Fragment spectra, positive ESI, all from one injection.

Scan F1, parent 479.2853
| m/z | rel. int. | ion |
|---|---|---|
| 79.055 | 34 |  |
| 81.070 | 144 | C6H9+ |
| 83.086 | 56 | C6H11+ |
| 85.029 | 24 |  |
| 85.101 | 92 | C6H13+ |
| 91.054 | 33 |  |
| 93.070 | 63 | C7H9+ |
| 95.049 | 21 |  |
| 95.086 | 240 | C7H11+ |
| 97.101 | 65 | C7H13+ |
| 105.070 | 35 |  |
| 107.085 | 43 | C8H11+ |
| 109.101 | 145 | C8H13+ |
| 111.117 | 52 | C8H15+ |
| 119.086 | 28 |  |
| 121.101 | 32 |  |
| 123.117 | 77 | C9H15+ |
| 129.055 | 37 |  |
| 131.085 | 22 |  |
| 133.101 | 23 |  |
| 135.080 | 28 |  |
| 137.060 | 20 |  |
| 137.133 | 46 | C10H17+ |
| 141.018 | 28 |  |
| 145.101 | 25 |  |
| 155.011 | 41 |  |
| 157.101 | 20 |  |
| 193.195 | 28 |  |
| 211.206 | 217 | C14H27O+ |
| 229.216 | 60 | C14H29O2+ |
| 285.243 | 999 | C17H33O3+ |
| 303.254 | 44 | C17H35O4+ |
| 307.227 | 105 |  |
ID: Ion C23H43O10+, likely [M+H]+ of C23H42O10; structure open. (p = 0.99). Observed at 9.9 min.

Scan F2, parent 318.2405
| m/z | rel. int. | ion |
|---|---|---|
| 79.054 | 173 | C6H7+ |
| 81.070 | 350 | C6H9+ |
| 82.073 | 120 |  |
| 91.054 | 203 | C7H7+ |
| 92.058 | 145 |  |
| 93.070 | 223 | C7H9+ |
| 95.086 | 198 | C7H11+ |
| 97.065 | 197 | C6H9O+ |
| 105.070 | 160 | C8H9+ |
| 106.073 | 99 |  |
| 107.086 | 125 | C8H11+ |
| 109.065 | 228 | C7H9O+ |
| 109.101 | 119 | C8H13+ |
| 110.068 | 126 |  |
| 117.070 | 178 | C9H9+ |
| 118.073 | 145 |  |
| 119.085 | 168 | C9H11+ |
| 120.089 | 124 |  |
| 121.101 | 101 | C9H13+ |
| 129.070 | 90 | C10H9+ |
| 131.086 | 142 | C10H11+ |
| 132.089 | 120 |  |
| 133.101 | 91 | C10H13+ |
| 135.080 | 109 | C9H11O+ |
| 137.096 | 90 | C9H13O+ |
| 143.085 | 101 | C11H11+ |
| 145.101 | 147 | C11H13+ |
| 146.105 | 105 |  |
| 150.099 | 90 |  |
| 158.105 | 117 |  |
| 169.101 | 148 |  |
| 170.105 | 136 |  |
| 188.115 | 106 |  |
| 272.209 | 165 |  |
| 300.204 | 116 |  |
| 318.241 | 999 | precursor |
ID: Ion formula C18H33NNaO2+; adduct and structure open. This ion alone may not settle the call. (p = 0.93). Observed at 10.1 min.

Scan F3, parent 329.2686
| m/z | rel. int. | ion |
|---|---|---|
| 79.054 | 267 | C6H7+ |
| 81.070 | 824 | C6H9+ |
| 83.086 | 509 | C6H11+ |
| 91.054 | 150 | C7H7+ |
| 93.070 | 400 | C7H9+ |
| 95.086 | 668 | C7H11+ |
| 97.065 | 252 | C6H9O+ |
| 97.101 | 421 | C7H13+ |
| 98.984 | 321 |  |
| 105.070 | 128 | C8H9+ |
| 107.049 | 102 | C7H7O+ |
| 107.086 | 383 | C8H11+ |
| 109.101 | 412 | C8H13+ |
| 111.080 | 202 | C7H11O+ |
| 111.117 | 136 | C8H15+ |
| 119.086 | 114 | C9H11+ |
| 121.101 | 999 | C9H13+ |
| 123.117 | 345 | C9H15+ |
| 125.096 | 98 | C8H13O+ |
| 131.086 | 129 | C10H11+ |
| 133.101 | 119 | C10H13+ |
| 135.080 | 97 | C9H11O+ |
| 135.117 | 729 | C10H15+ |
| 137.133 | 206 | C10H17+ |
| 139.112 | 103 | C9H15O+ |
| 147.081 | 114 | C10H11O+ |
| 149.060 | 239 |  |
| 149.133 | 343 | C11H17+ |
| 159.080 | 107 |  |
| 163.149 | 182 | C12H19+ |
| 219.211 | 776 | C16H27+ |
| 237.222 | 811 | C16H29O+ |
| 252.124 | 115 |  |
| 268.264 | 93 |  |
| 311.164 | 156 |  |
| 311.259 | 735 | C19H35O3+ |
ID: Ion formula C19H37O4+; adduct and structure open. Class: Glycerolipids. (p = 1.00). Observed at 10.0 min.

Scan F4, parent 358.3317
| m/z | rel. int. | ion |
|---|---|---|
| 95.086 | 21 |  |
| 102.091 | 999 |  |
| 120.102 | 100 |  |
| 215.128 | 26 |  |
| 278.191 | 80 |  |
| 283.263 | 607 | C18H35O2+ |
| 304.171 | 23 |  |
| 358.332 | 701 | precursor |
ID: Ion formula C21H44NO3+; adduct and structure open. (p = 1.00). Observed at 10.1 min.

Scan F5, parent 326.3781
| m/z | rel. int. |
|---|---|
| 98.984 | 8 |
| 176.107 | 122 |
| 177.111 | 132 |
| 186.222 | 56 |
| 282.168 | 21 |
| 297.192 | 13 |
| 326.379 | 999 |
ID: Not annotated. Observed at 10.4 min.

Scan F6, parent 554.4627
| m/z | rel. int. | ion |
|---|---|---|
| 83.086 | 52 | C6H11+ |
| 85.101 | 162 | C6H13+ |
| 87.044 | 41 | C4H7O2+ |
| 89.060 | 999 |  |
| 91.890 | 33 |  |
| 97.102 | 53 | C7H13+ |
| 107.070 | 25 |  |
| 111.117 | 26 |  |
| 117.091 | 32 |  |
| 133.086 | 538 |  |
| 177.112 | 127 |  |
| 299.295 | 25 |  |
| 327.201 | 87 |  |
| 512.347 | 21 |  |
| 537.438 | 70 | C29H61O8+ |
ID: Ion C29H64NO8+, likely [M+NH4]+ of C29H60O8; structure open. Class: Organooxygen compounds. (p = 0.98). Observed at 11.3 min.
Candidates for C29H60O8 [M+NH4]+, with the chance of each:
- CCCCCCCCCCCCCCCOCCOCCOCCOCCOCCOCCOCCO: 48%
- something else: 52%

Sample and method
Source given for the study: Ocean Environmental Samples
Instrument: Q Exactive
Sample metadata: method: Q Exactive
Data set: 220420 EcoHABMBARI0421 EnvMetabOrbi
Accession: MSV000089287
